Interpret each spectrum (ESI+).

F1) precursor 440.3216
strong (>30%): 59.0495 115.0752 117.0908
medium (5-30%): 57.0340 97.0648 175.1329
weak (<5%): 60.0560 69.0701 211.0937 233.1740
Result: C21H46NO8+; most likely C21H42O8 as [M+NH4]+. No structure assigned. Confidence 0.99. tR 4.3 min.
Assigned peaks: 233.1740: C12H25O4+; 175.1329: C9H19O3+; 117.0908: C6H13O2+; 115.0752: C6H11O2+; 97.0648: C6H9O+; 59.0495: C3H7O+; 57.0340: C3H5O+
Candidates for C21H42O8 [M+NH4]+, with the chance of each: CC(O)COC(C)COC(C)COC(C)COC(C)COC(C)COCC1CO1 (in silico) 10%; CC(=O)COC(C)COC(C)COC(C)COC(C)COC(C)COC(C)CO (in silico) 3%; other 87%

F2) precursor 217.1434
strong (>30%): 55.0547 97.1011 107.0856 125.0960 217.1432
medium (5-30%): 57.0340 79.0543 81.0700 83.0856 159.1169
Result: Ion formula C11H21O4+; adduct and structure open. Confidence 1.00. tR 4.5 min.
Assigned peaks: 217.1432: C11H21O4+ precursor; 125.0960: C8H13O+; 107.0856: C8H11+; 97.1011: C7H13+; 83.0856: C6H11+; 81.0700: C6H9+; 79.0543: C6H7+; 57.0340: C3H5O+; 55.0547: C4H7+

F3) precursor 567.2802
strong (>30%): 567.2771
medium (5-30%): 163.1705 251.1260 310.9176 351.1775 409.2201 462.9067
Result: Not annotated. tR 4.5 min.

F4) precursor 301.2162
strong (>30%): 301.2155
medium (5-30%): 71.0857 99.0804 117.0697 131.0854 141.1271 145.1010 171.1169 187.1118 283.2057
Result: Ion formula C20H29O2+; adduct and structure open. Confidence 0.99. tR 4.7 min.
Assigned peaks: 301.2155: C20H29O2+ precursor; 283.2057: C20H27O+; 187.1118: C13H15O+; 171.1169: C13H15+; 145.1010: C11H13+; 141.1271: C9H17O+; 131.0854: C10H11+; 117.0697: C9H9+; 99.0804: C6H11O+; 71.0857: C5H11+

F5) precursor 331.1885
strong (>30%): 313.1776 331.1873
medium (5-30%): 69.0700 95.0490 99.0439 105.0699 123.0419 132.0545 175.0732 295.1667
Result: Ion formula C18H28NaO4+; adduct and structure open. Another ion of the same compound would help confirm this. Confidence 0.91. tR 4.7 min.
Assigned peaks: 331.1873: C18H28NaO4+ precursor; 313.1776: C18H26NaO3+; 175.0732: C9H12NaO2+; 123.0419: C5H8NaO2+; 105.0699: C8H9+; 99.0439: C5H7O2+; 95.0490: C6H7O+; 69.0700: C5H9+

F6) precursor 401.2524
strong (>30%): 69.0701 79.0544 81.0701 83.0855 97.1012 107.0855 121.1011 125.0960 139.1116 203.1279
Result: C21H37O7+; most likely C21H36O7 as [M+H]+. No structure assigned. Confidence 0.77. tR 4.8 min.
Assigned peaks: 203.1279: C10H19O4+; 139.1116: C9H15O+; 125.0960: C8H13O+; 121.1011: C9H13+; 107.0855: C8H11+; 97.1012: C7H13+; 83.0855: C6H11+; 81.0701: C6H9+; 79.0544: C6H7+; 69.0701: C5H9+
Candidates for C21H36O7 [M+H]+, with the chance of each: Bonactin, CCC(O)CC1CCC(C(C)C(=O)OC(C)CC2CCC(C(C)C(=O)O)O2)O1 10%; other 90%

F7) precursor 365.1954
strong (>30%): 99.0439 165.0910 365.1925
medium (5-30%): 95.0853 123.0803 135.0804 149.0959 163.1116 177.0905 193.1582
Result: Best ion formula, uncertain: C20H29O6+. Another ion of the same compound would help confirm this. Confidence 0.89. tR 4.8 min.
Assigned peaks: 365.1925: C20H29O6+ precursor; 193.1582: C13H21O+; 177.0905: C11H13O2+; 165.0910: C10H13O2+; 163.1116: C11H15O+; 149.0959: C10H13O+; 135.0804: C9H11O+; 123.0803: C8H11O+; 99.0439: C5H7O2+; 95.0853: C7H11+

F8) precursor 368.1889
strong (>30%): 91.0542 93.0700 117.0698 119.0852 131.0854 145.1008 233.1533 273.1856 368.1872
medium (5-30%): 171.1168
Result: Ion formula C19H30NO4S+; adduct and structure open. Confidence 0.97. tR 4.9 min.
Assigned peaks: 368.1872: C19H30NO4S+ precursor; 273.1856: C18H25O2+; 233.1533: C15H21O2+; 171.1168: C13H15+; 145.1008: C11H13+; 131.0854: C10H11+; 119.0852: C9H11+; 117.0698: C9H9+; 93.0700: C7H9+; 91.0542: C7H7+

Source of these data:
Source given for the study: environmental samples
MS platform: Q Exactive
Study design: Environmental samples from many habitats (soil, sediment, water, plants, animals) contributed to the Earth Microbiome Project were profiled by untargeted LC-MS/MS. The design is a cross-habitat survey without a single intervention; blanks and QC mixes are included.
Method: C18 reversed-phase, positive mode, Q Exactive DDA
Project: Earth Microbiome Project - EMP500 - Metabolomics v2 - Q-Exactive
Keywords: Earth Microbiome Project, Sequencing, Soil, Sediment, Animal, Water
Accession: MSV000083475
